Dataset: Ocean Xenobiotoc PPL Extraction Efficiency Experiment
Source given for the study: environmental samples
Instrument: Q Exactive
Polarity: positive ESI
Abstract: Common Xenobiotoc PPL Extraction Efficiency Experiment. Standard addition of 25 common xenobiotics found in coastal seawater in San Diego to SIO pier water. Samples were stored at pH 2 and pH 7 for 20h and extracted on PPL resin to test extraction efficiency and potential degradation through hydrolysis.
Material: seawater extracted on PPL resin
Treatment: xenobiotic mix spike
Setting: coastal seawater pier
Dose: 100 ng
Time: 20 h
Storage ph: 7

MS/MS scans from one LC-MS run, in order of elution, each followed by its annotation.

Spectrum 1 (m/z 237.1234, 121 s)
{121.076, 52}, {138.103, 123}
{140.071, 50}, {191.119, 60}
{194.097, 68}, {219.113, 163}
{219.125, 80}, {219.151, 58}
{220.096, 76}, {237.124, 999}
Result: Ion formula C12H17N2O3+; adduct and structure open.
Fragment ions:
  121.076 C7H9N2+ loss of C5H8O3
  140.071 C7H10NO2+ loss of C5H7NO
  191.119 C11H15N2O+ loss of CH2O2
  219.113 C12H15N2O2+ loss of H2O
  237.124 precursor

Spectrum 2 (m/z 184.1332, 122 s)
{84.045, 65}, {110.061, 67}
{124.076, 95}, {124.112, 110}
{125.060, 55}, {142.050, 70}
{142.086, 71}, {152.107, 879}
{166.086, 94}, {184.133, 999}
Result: Ion formula C10H18NO2+; adduct and structure open.
Fragment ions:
  84.045 C4H6NO+ loss of C6H12O
  110.061 C6H8NO+ loss of C4H10O
  124.076 C7H10NO+ loss of C3H8O
  124.112 C8H14N+ loss of C2H4O2
  125.060 C7H9O2+ loss of C3H9N
  142.086 C7H12NO2+ loss of C3H6
  152.107 C9H14NO+ loss of CH4O
  184.133 precursor

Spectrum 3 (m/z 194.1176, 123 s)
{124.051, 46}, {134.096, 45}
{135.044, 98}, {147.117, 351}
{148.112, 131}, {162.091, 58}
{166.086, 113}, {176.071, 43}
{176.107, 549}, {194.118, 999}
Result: Ion formula C11H16NO2+; adduct and structure open.
Fragment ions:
  134.096 C9H12N+ loss of C2H4O2
  135.044 C8H7O2+ loss of C3H9N
  148.112 C10H14N+ loss of CH2O2
  162.091 C10H12NO+ loss of CH4O
  166.086 C9H12NO2+ loss of C2H4
  176.107 C11H14NO+ loss of H2O
  194.118 precursor

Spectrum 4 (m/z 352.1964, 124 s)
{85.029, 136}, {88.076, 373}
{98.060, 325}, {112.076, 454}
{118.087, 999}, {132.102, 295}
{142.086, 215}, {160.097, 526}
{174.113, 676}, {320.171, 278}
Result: C15H30NO8+; most likely C15H29NO8 as [M+H]+. No structure assigned.
Fragment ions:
  85.029 C4H5O2+
  88.076 C4H10NO+
  98.060 C5H8NO+
  112.076 C6H10NO+
  118.087 C5H12NO2+
  132.102 C6H14NO2+
  142.086 C7H12NO2+
  160.097 C7H14NO3+ loss of C8H16O5
  174.113 C8H16NO3+ loss of C7H14O5
  320.171 C14H26NO7+ loss of CH4O

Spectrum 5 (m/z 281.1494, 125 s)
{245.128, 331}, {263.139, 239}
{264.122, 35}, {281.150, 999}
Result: Ion formula C14H21N2O4+; adduct and structure open.
Possible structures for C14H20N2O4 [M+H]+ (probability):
  NCCCC(NC(Cc1ccccc1)C(=O)O)C(=O)O: 16%
  2,5-bis(propylamino)terephthalic acid, CCCNc1cc(C(=O)O)c(NCCC)cc1C(=O)O: 9%
  not listed: 75%
Fragment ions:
  245.128 C14H17N2O2+ loss of 2 H2O
  281.150 precursor

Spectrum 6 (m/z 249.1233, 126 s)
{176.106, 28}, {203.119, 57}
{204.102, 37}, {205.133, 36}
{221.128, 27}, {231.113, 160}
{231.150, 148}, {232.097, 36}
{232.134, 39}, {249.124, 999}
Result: Ion formula C13H17N2O3+; adduct and structure open.
Fragment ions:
  176.106 C11H14NO+ loss of C2H3NO2
  203.119 C12H15N2O+ loss of CH2O2
  204.102 C12H14NO2+ loss of CH3NO
  205.133 C12H17N2O+ loss of CO2
  221.128 C12H17N2O2+ loss of CO
  231.113 C13H15N2O2+ loss of H2O
  232.097 C13H14NO3+ loss of NH3
  249.124 precursor

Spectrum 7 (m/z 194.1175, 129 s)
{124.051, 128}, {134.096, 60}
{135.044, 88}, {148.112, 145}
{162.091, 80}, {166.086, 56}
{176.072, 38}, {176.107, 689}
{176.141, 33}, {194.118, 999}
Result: C11H16NO2+; most likely C11H15NO2 as [M+H]+. No structure assigned.
Fragment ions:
  134.096 C9H12N+ loss of C2H4O2
  135.044 C8H7O2+ loss of C3H9N
  148.112 C10H14N+ loss of CH2O2
  162.091 C10H12NO+ loss of CH4O
  166.086 C9H12NO2+ loss of C2H4
  176.107 C11H14NO+ loss of H2O
  194.118 precursor

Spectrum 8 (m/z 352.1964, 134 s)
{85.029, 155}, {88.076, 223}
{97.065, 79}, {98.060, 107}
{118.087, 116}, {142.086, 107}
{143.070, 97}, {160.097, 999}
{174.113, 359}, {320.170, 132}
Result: C15H30NO8+; most likely C15H29NO8 as [M+H]+. No structure assigned.
Fragment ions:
  85.029 C4H5O2+
  88.076 C4H10NO+
  97.065 C6H9O+
  98.060 C5H8NO+
  118.087 C5H12NO2+
  142.086 C7H12NO2+
  143.070 C7H11O3+
  160.097 C7H14NO3+ loss of C8H16O5
  174.113 C8H16NO3+ loss of C7H14O5

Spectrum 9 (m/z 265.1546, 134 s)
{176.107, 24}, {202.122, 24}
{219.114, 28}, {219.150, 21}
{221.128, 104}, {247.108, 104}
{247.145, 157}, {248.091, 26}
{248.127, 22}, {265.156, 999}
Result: Ion formula C14H21N2O3+; adduct and structure open.
Fragment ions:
  176.107 C11H14NO+ loss of C3H7NO2
  202.122 C13H16NO+ loss of CH5NO2
  219.114 C12H15N2O2+ loss of C2H6O
  219.150 C13H19N2O+ loss of CH2O2
  221.128 C12H17N2O2+ loss of C2H4O
  247.145 C14H19N2O2+ loss of H2O
  265.156 precursor

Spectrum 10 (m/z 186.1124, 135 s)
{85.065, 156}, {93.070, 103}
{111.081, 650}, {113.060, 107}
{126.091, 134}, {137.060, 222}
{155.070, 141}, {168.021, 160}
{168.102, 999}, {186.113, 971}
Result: Ion formula C9H16NO3+; adduct and structure open.
Fragment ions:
  85.065 C5H9O+ loss of C4H7NO2
  93.070 C7H9+ loss of C2H7NO3
  111.081 C7H11O+ loss of C2H5NO2
  113.060 C6H9O2+ loss of C3H7NO
  126.091 C7H12NO+ loss of C2H4O2
  137.060 C8H9O2+ loss of CH7NO
  155.070 C8H11O3+ loss of CH5N
  168.102 C9H14NO2+ loss of H2O
  186.113 precursor

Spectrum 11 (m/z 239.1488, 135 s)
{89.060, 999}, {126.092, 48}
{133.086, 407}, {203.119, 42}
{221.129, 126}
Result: C10H23O6+; most likely C10H22O6 as [M+H]+. No structure assigned. Likely class: Organooxygen compounds.
Possible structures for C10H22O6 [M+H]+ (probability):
  pentaethylene glycol, OCCOCCOCCOCCOCCO: 30%
  not listed: 70%
Fragment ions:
  89.060 C4H9O2+ loss of C6H14O4

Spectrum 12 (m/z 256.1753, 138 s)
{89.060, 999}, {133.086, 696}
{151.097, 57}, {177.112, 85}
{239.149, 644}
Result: pentaethylene glycol, OCCOCCOCCOCCOCCO; C10H22O6, [M+NH4]+. No standard was run.
Possible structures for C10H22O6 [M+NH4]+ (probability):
  pentaethylene glycol, OCCOCCOCCOCCOCCO: 91%
  not listed: 9%
Fragment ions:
  89.060 C4H9O2+ (piece *CCOCCO)
  151.097 C6H15O4+ (piece *OCCOCCOCCO)
  177.112 C8H17O4+ (piece *CCOCCOCCOCCO)
  239.149 C10H23O6+ loss of NH3

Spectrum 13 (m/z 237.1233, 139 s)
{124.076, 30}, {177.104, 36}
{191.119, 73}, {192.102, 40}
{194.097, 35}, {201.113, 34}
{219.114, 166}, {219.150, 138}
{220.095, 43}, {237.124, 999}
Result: Ion formula C12H17N2O3+; adduct and structure open.
Fragment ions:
  124.076 C7H10NO+ loss of C5H7NO2
  177.104 C10H13N2O+ loss of C2H4O2
  191.119 C11H15N2O+ loss of CH2O2
  192.102 C11H14NO2+ loss of CH3NO
  219.114 C12H15N2O2+ loss of H2O
  237.124 precursor

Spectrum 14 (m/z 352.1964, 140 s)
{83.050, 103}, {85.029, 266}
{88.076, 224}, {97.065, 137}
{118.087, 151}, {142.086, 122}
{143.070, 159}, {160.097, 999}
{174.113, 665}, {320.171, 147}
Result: Ion formula C15H30NO8+; adduct and structure open.
Fragment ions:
  83.050 C5H7O+
  85.029 C4H5O2+
  88.076 C4H10NO+
  97.065 C6H9O+
  118.087 C5H12NO2+
  142.086 C7H12NO2+
  143.070 C7H11O3+
  160.097 C7H14NO3+ loss of C8H16O5
  174.113 C8H16NO3+ loss of C7H14O5
  320.171 C14H26NO7+ loss of CH4O

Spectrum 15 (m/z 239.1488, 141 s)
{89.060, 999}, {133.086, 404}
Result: Ion formula C10H23O6+; adduct and structure open.
Fragment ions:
  89.060 C4H9O2+ loss of C6H14O4

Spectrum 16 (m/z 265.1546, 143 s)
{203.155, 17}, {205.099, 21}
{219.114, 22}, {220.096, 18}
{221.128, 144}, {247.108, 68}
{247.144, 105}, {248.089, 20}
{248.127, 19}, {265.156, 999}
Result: Ion formula C14H21N2O3+; adduct and structure open.
Fragment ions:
  203.155 C13H19N2+ loss of CH2O3
  219.114 C12H15N2O2+ loss of C2H6O
  221.128 C12H17N2O2+ loss of C2H4O
  247.144 C14H19N2O2+ loss of H2O
  265.156 precursor

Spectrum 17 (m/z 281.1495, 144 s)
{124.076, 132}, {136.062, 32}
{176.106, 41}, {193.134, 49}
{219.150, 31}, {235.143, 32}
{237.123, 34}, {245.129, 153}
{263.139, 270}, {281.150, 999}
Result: Ion formula C14H21N2O4+; adduct and structure open.
Fragment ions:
  124.076 C7H10NO+ loss of C7H11NO3
  176.106 C11H14NO+ loss of C3H7NO3
  193.134 C11H17N2O+ loss of C3H4O3
  219.150 C13H19N2O+ loss of CH2O3
  237.123 C12H17N2O3+ loss of C2H4O
  245.129 C14H17N2O2+ loss of 2 H2O
  263.139 C14H19N2O3+ loss of H2O
  281.150 precursor

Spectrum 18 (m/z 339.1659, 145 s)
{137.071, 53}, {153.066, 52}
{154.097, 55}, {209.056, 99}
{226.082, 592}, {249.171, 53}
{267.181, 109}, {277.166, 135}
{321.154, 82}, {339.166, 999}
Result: Tentative composition C15H23N4O5+.
Fragment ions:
  137.071 C7H9N2O+
  153.066 C7H9N2O2+ loss of C8H14N2O3
  154.097 C7H12N3O+ loss of C8H11NO4
  209.056 C9H9N2O4+ loss of C6H14N2O
  226.082 C9H12N3O4+ loss of C6H11NO
  249.171 C13H21N4O+ loss of C2H2O4
  267.181 C13H23N4O2+ loss of C2O3
  277.166 C14H21N4O2+ loss of CH2O3
  339.166 precursor

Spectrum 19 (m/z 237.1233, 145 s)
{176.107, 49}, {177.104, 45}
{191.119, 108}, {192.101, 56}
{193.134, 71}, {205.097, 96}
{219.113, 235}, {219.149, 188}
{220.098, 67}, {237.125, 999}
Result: Ion formula C12H17N2O3+; adduct and structure open.
Fragment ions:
  176.107 C11H14NO+ loss of CH3NO2
  177.104 C10H13N2O+ loss of C2H4O2
  191.119 C11H15N2O+ loss of CH2O2
  193.134 C11H17N2O+ loss of CO2
  205.097 C11H13N2O2+ loss of CH4O
  219.113 C12H15N2O2+ loss of H2O
  220.098 C12H14NO3+ loss of NH3
  237.125 precursor

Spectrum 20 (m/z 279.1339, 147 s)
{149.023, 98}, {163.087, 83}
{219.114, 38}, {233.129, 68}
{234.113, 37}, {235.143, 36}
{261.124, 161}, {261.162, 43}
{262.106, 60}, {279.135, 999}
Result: Ion formula C14H19N2O4+; adduct and structure open.
Fragment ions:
  149.023 C8H5O3+ loss of C6H14N2O
  163.087 C9H11N2O+ loss of C5H8O3
  219.114 C12H15N2O2+ loss of C2H4O2
  233.129 C13H17N2O2+ loss of CH2O2
  234.113 C13H16NO3+ loss of CH3NO
  261.124 C14H17N2O3+ loss of H2O
  279.135 precursor

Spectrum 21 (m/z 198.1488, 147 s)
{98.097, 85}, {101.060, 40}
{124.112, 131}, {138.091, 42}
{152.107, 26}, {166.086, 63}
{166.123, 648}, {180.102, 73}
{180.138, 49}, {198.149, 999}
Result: Ion formula C11H20NO2+; adduct and structure open.
Fragment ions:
  98.097 C6H12N+ loss of C5H8O2
  101.060 C5H9O2+ loss of C6H11N
  124.112 C8H14N+ loss of C3H6O2
  138.091 C8H12NO+ loss of C3H8O
  152.107 C9H14NO+ loss of C2H6O
  166.123 C10H16NO+ loss of CH4O
  180.138 C11H18NO+ loss of H2O
  198.149 precursor

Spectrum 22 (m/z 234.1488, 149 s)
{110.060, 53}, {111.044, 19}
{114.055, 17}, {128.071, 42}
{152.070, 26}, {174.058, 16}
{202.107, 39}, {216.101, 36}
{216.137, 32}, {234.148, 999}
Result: Ion formula C14H20NO2+; adduct and structure open.
Fragment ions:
  110.060 C6H8NO+ loss of C8H12O
  111.044 C6H7O2+ loss of C8H13N
  114.055 C5H8NO2+ loss of C9H12
  128.071 C6H10NO2+ loss of C8H10
  152.070 C8H10NO2+ loss of C6H10
  234.148 precursor

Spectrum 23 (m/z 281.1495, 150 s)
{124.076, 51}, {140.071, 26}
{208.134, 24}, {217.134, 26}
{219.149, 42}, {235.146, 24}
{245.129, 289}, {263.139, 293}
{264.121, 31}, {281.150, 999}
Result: Ion formula C14H21N2O4+; adduct and structure open.
Fragment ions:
  124.076 C7H10NO+ loss of C7H11NO3
  140.071 C7H10NO2+ loss of C7H11NO2
  208.134 C12H18NO2+ loss of C2H3NO2
  217.134 C13H17N2O+ loss of CH2O2 + H2O
  219.149 C13H19N2O+ loss of CH2O3
  235.146 C13H19N2O2+ loss of CH2O2
  245.129 C14H17N2O2+ loss of 2 H2O
  263.139 C14H19N2O3+ loss of H2O
  281.150 precursor

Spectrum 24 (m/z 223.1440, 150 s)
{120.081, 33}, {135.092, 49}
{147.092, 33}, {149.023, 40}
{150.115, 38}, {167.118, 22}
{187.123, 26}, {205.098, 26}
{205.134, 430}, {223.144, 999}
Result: Ion formula C12H19N2O2+; adduct and structure open.
Fragment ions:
  120.081 C8H10N+ loss of C4H9NO2
  135.092 C8H11N2+ loss of C4H8O2
  147.092 C9H11N2+ loss of C3H8O2
  167.118 C9H15N2O+ loss of C3H4O
  187.123 C12H15N2+ loss of 2 H2O
  205.134 C12H17N2O+ loss of H2O
  223.144 precursor

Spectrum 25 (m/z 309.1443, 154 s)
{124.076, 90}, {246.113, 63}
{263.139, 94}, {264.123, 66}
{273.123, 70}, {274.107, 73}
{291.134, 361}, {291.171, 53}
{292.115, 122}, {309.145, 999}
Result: Ion formula C15H21N2O5+; adduct and structure open.
Fragment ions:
  124.076 C7H10NO+ loss of C8H11NO4
  246.113 C14H16NO3+ loss of CH5NO2
  263.139 C14H19N2O3+ loss of CH2O2
  273.123 C15H17N2O3+ loss of 2 H2O
  291.134 C15H19N2O4+ loss of H2O
  309.145 precursor

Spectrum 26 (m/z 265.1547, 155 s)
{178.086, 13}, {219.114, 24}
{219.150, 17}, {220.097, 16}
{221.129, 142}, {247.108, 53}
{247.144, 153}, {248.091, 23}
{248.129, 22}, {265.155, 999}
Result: Ion formula C14H21N2O3+; adduct and structure open.
Fragment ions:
  178.086 C10H12NO2+ loss of C4H9NO
  219.114 C12H15N2O2+ loss of C2H6O
  219.150 C13H19N2O+ loss of CH2O2
  220.097 C12H14NO3+ loss of C2H7N
  221.129 C12H17N2O2+ loss of C2H4O
  247.144 C14H19N2O2+ loss of H2O
  248.129 C14H18NO3+ loss of NH3
  265.155 precursor

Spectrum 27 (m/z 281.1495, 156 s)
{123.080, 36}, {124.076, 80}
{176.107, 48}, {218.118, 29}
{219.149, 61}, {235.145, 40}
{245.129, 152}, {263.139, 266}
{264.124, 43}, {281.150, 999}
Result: Ion formula C14H21N2O4+; adduct and structure open.
Fragment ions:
  124.076 C7H10NO+ loss of C7H11NO3
  176.107 C11H14NO+ loss of C3H7NO3
  218.118 C13H16NO2+ loss of CH5NO2
  219.149 C13H19N2O+ loss of CH2O3
  235.145 C13H19N2O2+ loss of CH2O2
  245.129 C14H17N2O2+ loss of 2 H2O
  263.139 C14H19N2O3+ loss of H2O
  264.124 C14H18NO4+ loss of NH3
  281.150 precursor

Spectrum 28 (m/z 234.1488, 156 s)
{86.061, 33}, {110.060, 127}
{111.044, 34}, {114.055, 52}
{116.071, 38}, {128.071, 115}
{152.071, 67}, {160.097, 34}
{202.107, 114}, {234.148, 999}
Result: Ion formula C14H20NO2+; adduct and structure open.
Fragment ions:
  86.061 C4H8NO+ loss of C10H12O
  110.060 C6H8NO+ loss of C8H12O
  111.044 C6H7O2+ loss of C8H13N
  114.055 C5H8NO2+ loss of C9H12
  116.071 C5H10NO2+ loss of C9H10
  128.071 C6H10NO2+ loss of C8H10
  152.071 C8H10NO2+ loss of C6H10
  234.148 precursor

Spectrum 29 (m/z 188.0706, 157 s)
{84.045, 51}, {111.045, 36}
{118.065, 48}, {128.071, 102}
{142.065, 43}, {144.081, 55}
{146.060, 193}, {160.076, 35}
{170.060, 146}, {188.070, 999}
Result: Ion formula C11H10NO2+; adduct and structure open.
Fragment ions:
  84.045 C4H6NO+ loss of C7H4O
  111.045 C6H7O2+ loss of C5H3N
  118.065 C8H8N+ loss of C3H2O2
  142.065 C10H8N+ loss of CH2O2
  144.081 C10H10N+ loss of CO2
  146.060 C9H8NO+ loss of C2H2O
  160.076 C10H10NO+ loss of CO
  170.060 C11H8NO+ loss of H2O
  188.070 precursor

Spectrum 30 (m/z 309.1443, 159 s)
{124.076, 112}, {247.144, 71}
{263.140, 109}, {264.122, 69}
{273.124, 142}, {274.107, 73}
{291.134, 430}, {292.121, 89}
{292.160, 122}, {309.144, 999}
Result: Ion formula C15H21N2O5+; adduct and structure open.
Fragment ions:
  124.076 C7H10NO+ loss of C8H11NO4
  247.144 C14H19N2O2+ loss of CH2O3
  263.140 C14H19N2O3+ loss of CH2O2
  273.124 C15H17N2O3+ loss of 2 H2O
  274.107 C15H16NO4+ loss of H2O + NH3
  291.134 C15H19N2O4+ loss of H2O
  309.144 precursor

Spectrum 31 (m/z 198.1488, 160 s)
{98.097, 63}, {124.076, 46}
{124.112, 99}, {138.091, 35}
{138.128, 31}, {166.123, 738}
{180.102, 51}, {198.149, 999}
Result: Ion formula C11H20NO2+; adduct and structure open.
Fragment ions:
  98.097 C6H12N+ loss of C5H8O2
  124.076 C7H10NO+ loss of C4H10O
  124.112 C8H14N+ loss of C3H6O2
  138.091 C8H12NO+ loss of C3H8O
  138.128 C9H16N+ loss of C2H4O2
  166.123 C10H16NO+ loss of CH4O
  198.149 precursor

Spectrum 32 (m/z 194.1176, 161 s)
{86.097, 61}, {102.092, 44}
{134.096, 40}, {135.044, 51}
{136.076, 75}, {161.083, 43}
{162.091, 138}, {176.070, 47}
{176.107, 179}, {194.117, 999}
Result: Ion formula C11H16NO2+; adduct and structure open.
Fragment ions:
  86.097 C5H12N+ loss of C6H4O2
  102.092 C5H12NO+ loss of C6H4O
  134.096 C9H12N+ loss of C2H4O2
  135.044 C8H7O2+ loss of C3H9N
  136.076 C8H10NO+ loss of C3H6O
  161.083 C10H11NO+•
  162.091 C10H12NO+ loss of CH4O
  176.107 C11H14NO+ loss of H2O
  194.117 precursor

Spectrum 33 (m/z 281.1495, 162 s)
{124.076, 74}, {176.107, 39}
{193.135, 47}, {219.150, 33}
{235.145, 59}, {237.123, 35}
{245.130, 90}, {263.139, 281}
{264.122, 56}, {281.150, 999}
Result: Ion formula C14H21N2O4+; adduct and structure open.
Fragment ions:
  124.076 C7H10NO+ loss of C7H11NO3
  176.107 C11H14NO+ loss of C3H7NO3
  193.135 C11H17N2O+ loss of C3H4O3
  219.150 C13H19N2O+ loss of CH2O3
  235.145 C13H19N2O2+ loss of CH2O2
  237.123 C12H17N2O3+ loss of C2H4O
  263.139 C14H19N2O3+ loss of H2O
  281.150 precursor

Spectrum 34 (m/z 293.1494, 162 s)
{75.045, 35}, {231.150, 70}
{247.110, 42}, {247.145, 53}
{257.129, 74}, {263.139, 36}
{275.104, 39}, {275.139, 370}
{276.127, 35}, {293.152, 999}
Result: Ion formula C15H21N2O4+; adduct and structure open.
Fragment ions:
  75.045 C3H7O2+
  231.150 C14H19N2O+ loss of CH2O3
  247.145 C14H19N2O2+ loss of CH2O2
  257.129 C15H17N2O2+ loss of 2 H2O
  275.139 C15H19N2O3+ loss of H2O
  293.152 precursor

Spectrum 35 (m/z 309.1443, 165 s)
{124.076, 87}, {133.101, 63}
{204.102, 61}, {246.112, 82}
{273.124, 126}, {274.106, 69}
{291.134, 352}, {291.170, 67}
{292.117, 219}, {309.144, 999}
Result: Ion formula C15H21N2O5+; adduct and structure open.
Fragment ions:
  124.076 C7H10NO+ loss of C8H11NO4
  204.102 C12H14NO2+ loss of C3H7NO3
  246.112 C14H16NO3+ loss of CH5NO2
  273.124 C15H17N2O3+ loss of 2 H2O
  291.134 C15H19N2O4+ loss of H2O
  309.144 precursor

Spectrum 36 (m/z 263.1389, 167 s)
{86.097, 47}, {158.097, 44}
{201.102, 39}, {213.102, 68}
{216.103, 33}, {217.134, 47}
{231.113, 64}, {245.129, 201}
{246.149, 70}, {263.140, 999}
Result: Ion formula C14H19N2O3+; adduct and structure open.
Fragment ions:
  86.097 C5H12N+ loss of C9H7NO3
  158.097 C11H12N+ loss of C3H7NO3
  201.102 C12H13N2O+ loss of C2H6O2
  213.102 C13H13N2O+ loss of CH6O2
  216.103 C13H14NO2+ loss of CH5NO
  217.134 C13H17N2O+ loss of CH2O2
  231.113 C13H15N2O2+ loss of CH4O
  245.129 C14H17N2O2+ loss of H2O
  263.140 precursor

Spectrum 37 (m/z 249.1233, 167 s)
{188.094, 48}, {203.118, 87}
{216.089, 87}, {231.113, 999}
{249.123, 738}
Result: Ion formula C13H17N2O3+; adduct and structure open.
Fragment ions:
  203.118 C12H15N2O+ loss of CH2O2
  231.113 C13H15N2O2+ loss of H2O
  249.123 precursor

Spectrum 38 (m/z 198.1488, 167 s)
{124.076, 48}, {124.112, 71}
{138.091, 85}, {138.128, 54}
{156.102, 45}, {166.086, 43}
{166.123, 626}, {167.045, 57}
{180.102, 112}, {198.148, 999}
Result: Ion formula C11H20NO2+; adduct and structure open.
Fragment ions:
  124.076 C7H10NO+ loss of C4H10O
  124.112 C8H14N+ loss of C3H6O2
  138.091 C8H12NO+ loss of C3H8O
  138.128 C9H16N+ loss of C2H4O2
  156.102 C8H14NO2+ loss of C3H6
  166.123 C10H16NO+ loss of CH4O
  198.148 precursor
